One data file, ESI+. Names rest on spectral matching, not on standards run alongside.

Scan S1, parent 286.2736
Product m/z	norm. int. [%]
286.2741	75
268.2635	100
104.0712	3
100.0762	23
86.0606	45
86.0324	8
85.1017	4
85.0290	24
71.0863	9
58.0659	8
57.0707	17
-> Ion C17H36NO2+, likely [M+H]+ of C17H35NO2; structure open. It comes off at 2.8 min.
Peak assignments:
  286.2741 C17H36NO2+ precursor
  268.2635 C17H34NO+ (loss of H2O)
  100.0762 C5H10NO+
  86.0606 C4H8NO+
  85.1017 C6H13+
  85.0290 C4H5O2+
  71.0863 C5H11+
  58.0659 C3H8N+
  57.0707 C4H9+

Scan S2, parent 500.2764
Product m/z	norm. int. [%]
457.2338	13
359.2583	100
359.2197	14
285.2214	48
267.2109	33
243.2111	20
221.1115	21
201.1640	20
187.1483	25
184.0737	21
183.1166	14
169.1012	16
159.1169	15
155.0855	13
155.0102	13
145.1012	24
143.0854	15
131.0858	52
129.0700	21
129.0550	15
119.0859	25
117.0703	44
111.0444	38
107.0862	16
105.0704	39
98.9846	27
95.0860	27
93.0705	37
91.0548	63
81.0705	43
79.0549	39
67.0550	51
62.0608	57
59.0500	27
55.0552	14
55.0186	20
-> Ion formula C25H43NO7P+; adduct and structure open. Class: Glycerophospholipids. It comes off at 2.7 min.
Peak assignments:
  359.2583 C23H35O3+
  359.2197 C15H36O7P+
  285.2214 C20H29O+
  267.2109 C20H27+
  243.2111 C18H27+
  201.1640 C15H21+
  187.1483 C14H19+
  184.0737 C5H15NO4P+
  183.1166 C14H15+
  169.1012 C13H13+
  159.1169 C12H15+
  155.0855 C12H11+
  155.0102 C3H8O5P+
  145.1012 C11H13+
  143.0854 C11H11+
  131.0858 C10H11+
  129.0700 C10H9+
  129.0550 C6H9O3+
  119.0859 C9H11+
  117.0703 C9H9+
  111.0444 C6H7O2+
  107.0862 C8H11+
  105.0704 C8H9+
  98.9846 H4O4P+
  95.0860 C7H11+
  93.0705 C7H9+
  91.0548 C7H7+
  81.0705 C6H9+
  79.0549 C6H7+
  67.0550 C5H7+
  62.0608 C2H8NO+
  59.0500 C3H7O+
  55.0552 C4H7+
  55.0186 C3H3O+

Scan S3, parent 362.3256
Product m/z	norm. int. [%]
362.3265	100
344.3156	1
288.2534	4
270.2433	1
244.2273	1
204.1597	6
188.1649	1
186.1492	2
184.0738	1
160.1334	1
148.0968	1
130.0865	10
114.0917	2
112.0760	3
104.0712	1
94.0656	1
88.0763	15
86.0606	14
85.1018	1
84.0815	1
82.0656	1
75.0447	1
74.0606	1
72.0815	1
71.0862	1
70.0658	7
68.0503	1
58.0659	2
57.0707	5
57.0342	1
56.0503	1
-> Ion formula C20H44NO4+; adduct and structure open. It comes off at 2.8 min.
Peak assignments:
  362.3265 C20H44NO4+ precursor
  344.3156 C20H42NO3+ (loss of H2O)
  288.2534 C16H34NO3+ (loss of C4H10O)
  244.2273 C14H30NO2+
  204.1597 C10H22NO3+
  186.1492 C10H20NO2+
  160.1334 C8H18NO2+
  148.0968 C6H14NO3+
  130.0865 C6H12NO2+
  114.0917 C6H12NO+
  112.0760 C6H10NO+
  104.0712 C4H10NO2+
  94.0656 C6H8N+
  88.0763 C4H10NO+
  86.0606 C4H8NO+
  85.1018 C6H13+
  84.0815 C5H10N+
  82.0656 C5H8N+
  75.0447 C3H7O2+
  72.0815 C4H10N+
  71.0862 C5H11+
  70.0658 C4H8N+
  68.0503 C4H6N+
  58.0659 C3H8N+
  57.0707 C4H9+
  57.0342 C3H5O+
  56.0503 C3H6N+

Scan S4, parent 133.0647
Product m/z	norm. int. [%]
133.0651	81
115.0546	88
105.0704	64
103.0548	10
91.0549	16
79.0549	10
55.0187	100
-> Neutral formula C9H8O ([M+H]+); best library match cinnamaldehyde, SMILES c1(C=CC=O)ccccc1. Class: Cinnamaldehydes. It comes off at 2.7 min.
Peak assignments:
  133.0651 C9H9O+ precursor
  115.0546 C9H7+ (loss of H2O)
  105.0704 C8H9+ (loss of CO)
  103.0548 C8H7+ (loss of CH2O)
  91.0549 C7H7+ benzyl/tropylium
  79.0549 C6H7+ from *c1ccccc1
  55.0187 C3H3O+ (loss of C6H6)

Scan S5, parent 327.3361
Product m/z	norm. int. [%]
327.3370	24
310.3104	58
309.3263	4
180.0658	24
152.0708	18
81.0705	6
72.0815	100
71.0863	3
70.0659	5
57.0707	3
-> Ion C20H43N2O+, likely [M+H]+ of C20H42N2O; structure open. It comes off at 2.7 min.
Peak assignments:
  327.3370 C20H43N2O+ precursor
  310.3104 C20H40NO+ (loss of NH3)
  81.0705 C6H9+
  72.0815 C4H10N+
  70.0659 C4H8N+

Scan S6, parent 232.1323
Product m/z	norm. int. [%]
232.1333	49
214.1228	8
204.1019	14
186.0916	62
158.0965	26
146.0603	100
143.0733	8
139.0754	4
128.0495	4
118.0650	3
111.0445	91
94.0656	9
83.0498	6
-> Ion C14H18NO2+, likely [M+H]+ of C14H17NO2; structure open. It comes off at 2.8 min.
Peak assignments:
  232.1333 C14H18NO2+ precursor
  214.1228 C14H16NO+ (loss of H2O)
  204.1019 C12H14NO2+ (loss of C2H4)
  186.0916 C12H12NO+ (loss of C2H6O)
  158.0965 C11H12N+ (loss of C3H6O2)
  146.0603 C9H8NO+ (loss of C5H10O)
  111.0445 C6H7O2+
  94.0656 C6H8N+
  83.0498 C5H7O+

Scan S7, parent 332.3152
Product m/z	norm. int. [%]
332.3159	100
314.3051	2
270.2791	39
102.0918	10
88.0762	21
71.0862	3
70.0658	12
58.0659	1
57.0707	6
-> Ion C19H42NO3+, likely [M+H]+ of C19H41NO3; structure open. Class: Organonitrogen compounds. It comes off at 2.8 min.
Peak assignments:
  332.3159 C19H42NO3+ precursor
  314.3051 C19H40NO2+ (loss of H2O)
  270.2791 C17H36NO+ (loss of C2H6O2)
  102.0918 C5H12NO+
  88.0762 C4H10NO+
  71.0862 C5H11+
  70.0658 C4H8N+
  57.0707 C4H9+
Candidates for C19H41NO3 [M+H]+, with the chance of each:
  CCCCCCCCCCCCCN(CCO)CCOCCO (in silico) (0.20)
  something else (0.80)

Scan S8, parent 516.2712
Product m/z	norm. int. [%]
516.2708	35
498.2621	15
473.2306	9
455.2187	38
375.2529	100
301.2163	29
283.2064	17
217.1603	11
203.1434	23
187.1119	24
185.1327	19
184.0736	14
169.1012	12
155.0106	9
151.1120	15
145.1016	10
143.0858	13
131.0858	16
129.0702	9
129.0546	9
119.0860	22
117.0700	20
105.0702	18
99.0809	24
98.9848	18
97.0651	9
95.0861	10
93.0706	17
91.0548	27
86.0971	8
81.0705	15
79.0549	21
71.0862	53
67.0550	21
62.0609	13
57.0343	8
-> Ion formula C25H43NO8P+; adduct and structure open. Class: Glycerophospholipids. It comes off at 2.7 min.
Peak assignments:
  516.2708 C25H43NO8P+ precursor
  498.2621 C25H41NO7P+ (loss of H2O)
  473.2306 C23H38O8P+ (loss of C2H5N)
  375.2529 C23H35O4+
  301.2163 C20H29O2+
  283.2064 C20H27O+
  217.1603 C15H21O+
  203.1434 C14H19O+
  187.1119 C13H15O+
  185.1327 C14H17+
  184.0736 C5H15NO4P+
  169.1012 C13H13+
  155.0106 C3H8O5P+
  151.1120 C10H15O+
  145.1016 C11H13+
  143.0858 C11H11+
  131.0858 C10H11+
  129.0702 C10H9+
  129.0546 C6H9O3+
  119.0860 C9H11+
  117.0700 C9H9+
  105.0702 C8H9+
  99.0809 C6H11O+
  98.9848 H4O4P+
  97.0651 C6H9O+
  95.0861 C7H11+
  93.0706 C7H9+
  91.0548 C7H7+
  86.0971 C5H12N+
  81.0705 C6H9+
  79.0549 C6H7+
  71.0862 C5H11+
  67.0550 C5H7+
  62.0609 C2H8NO+
  57.0343 C3H5O+

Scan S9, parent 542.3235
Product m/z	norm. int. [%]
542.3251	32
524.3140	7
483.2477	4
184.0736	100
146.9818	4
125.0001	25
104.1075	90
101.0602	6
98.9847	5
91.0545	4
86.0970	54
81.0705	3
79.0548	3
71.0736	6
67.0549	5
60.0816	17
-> Ion formula C28H49NO7P+; adduct and structure open. Class: Glycerophospholipids. It comes off at 2.9 min.
Peak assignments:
  542.3251 C28H49NO7P+ precursor
  524.3140 C28H47NO6P+ (loss of H2O)
  184.0736 C5H15NO4P+
  125.0001 C2H6O4P+
  104.1075 C5H14NO+
  101.0602 C5H9O2+
  98.9847 H4O4P+
  91.0545 C7H7+
  86.0970 C5H12N+
  67.0549 C5H7+
  60.0816 C3H10N+

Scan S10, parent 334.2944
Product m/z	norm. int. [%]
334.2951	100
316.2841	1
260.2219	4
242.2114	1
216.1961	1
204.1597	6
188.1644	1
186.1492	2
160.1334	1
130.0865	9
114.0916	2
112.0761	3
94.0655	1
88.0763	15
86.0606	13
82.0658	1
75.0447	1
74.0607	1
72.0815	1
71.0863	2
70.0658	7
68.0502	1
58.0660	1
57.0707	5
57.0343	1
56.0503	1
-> Ion formula C18H40NO4+; adduct and structure open. It comes off at 2.7 min.
Peak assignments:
  334.2951 C18H40NO4+ precursor
  260.2219 C14H30NO3+ (loss of C4H10O)
  216.1961 C12H26NO2+
  204.1597 C10H22NO3+
  188.1644 C10H22NO2+
  160.1334 C8H18NO2+
  130.0865 C6H12NO2+
  114.0916 C6H12NO+
  112.0761 C6H10NO+
  88.0763 C4H10NO+
  86.0606 C4H8NO+
  82.0658 C5H8N+
  75.0447 C3H7O2+
  74.0607 C3H8NO+
  72.0815 C4H10N+
  71.0863 C5H11+
  70.0658 C4H8N+
  68.0502 C4H6N+
  58.0660 C3H8N+
  57.0707 C4H9+
  57.0343 C3H5O+
  56.0503 C3H6N+

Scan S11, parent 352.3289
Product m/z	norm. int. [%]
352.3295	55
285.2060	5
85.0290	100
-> Unassigned. It comes off at 2.8 min.

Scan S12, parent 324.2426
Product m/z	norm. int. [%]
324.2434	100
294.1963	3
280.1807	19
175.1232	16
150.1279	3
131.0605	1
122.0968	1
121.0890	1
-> Ion formula C21H30N3+; adduct and structure open. Class: Benzene and substituted derivatives. It comes off at 2.7 min.
Peak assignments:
  324.2434 C21H30N3+ precursor
  294.1963 C19H24N3+ (loss of C2H6)
  280.1807 C18H22N3+ (loss of C3H8)
  175.1232 C11H15N2+
  150.1279 C10H16N+
  122.0968 C8H12N+

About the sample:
Organism or sample type: Mus musculus
Acquired on: Q Exactive Plus
Treatment: influenza A virus infection
Material: lung tissue
Extract: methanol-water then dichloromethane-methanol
Health: influenza
Latitude and longitude as deposited: 35.19 N, 97.44 W
Method: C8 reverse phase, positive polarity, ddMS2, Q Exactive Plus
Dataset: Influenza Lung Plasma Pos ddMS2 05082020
